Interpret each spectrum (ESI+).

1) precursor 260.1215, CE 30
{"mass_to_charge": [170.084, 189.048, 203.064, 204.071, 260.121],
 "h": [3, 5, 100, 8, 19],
 "ion": ["", "C10H9N2S+ (loss of C4H9N)", "C11H11N2S+ (loss of C3H7N)", "", "precursor"]}
Interpretation: Formula only (level 4): C14H17N3S, [M+H]+. RT 1.1 min.

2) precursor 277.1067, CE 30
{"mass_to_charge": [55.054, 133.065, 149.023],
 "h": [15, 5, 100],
 "ion": ["C4H7+", "C9H9O+", "C8H5O3+"]}
Interpretation: The ion is C15H17O5+. RT 1.1 min.

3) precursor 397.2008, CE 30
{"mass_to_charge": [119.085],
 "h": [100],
 "ion": ["C9H11+"]}
Interpretation: The ion is C24H29O5+. RT 1.1 min.
Ranked candidates for C24H30O6 [M+H-H2O]+: 21% Dimethyldibenzylidene sorbitol, Cc1ccc(C2OC3COC(c4ccc(C)c(C)c4)OC3C(C(O)CO)O2)cc1C; 7% Cc1ccc(C)c(C2OC3COC(c4cc(C)ccc4C)OC3C(C(O)CO)O2)c1; 72% not listed

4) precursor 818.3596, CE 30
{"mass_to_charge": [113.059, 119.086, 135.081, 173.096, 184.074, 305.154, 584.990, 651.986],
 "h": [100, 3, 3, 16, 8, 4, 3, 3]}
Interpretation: Not annotated. RT 1.1 min.

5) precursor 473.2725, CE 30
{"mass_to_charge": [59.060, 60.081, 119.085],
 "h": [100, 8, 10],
 "ion": ["C2H7N2+", "C3H10N+", "C9H11+"]}
Interpretation: Best formula C23H35F3N4O3 as [M+H]+; not identified further. RT 1.2 min.

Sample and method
Organism or sample type: Caenorhabditis elegans
Acquired on: Thermo Orbitrap ID-X Tribrid
Study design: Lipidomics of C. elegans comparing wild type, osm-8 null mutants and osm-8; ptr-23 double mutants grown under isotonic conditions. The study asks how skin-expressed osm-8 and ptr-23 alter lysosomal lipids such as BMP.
Method: positive mode lipidomics, C18
Genotype: wild type
Material: whole worms (day 1 adults)
Medium: NGM plates with OP50, 51 mM NaCl
Time: day 1 adult
Project: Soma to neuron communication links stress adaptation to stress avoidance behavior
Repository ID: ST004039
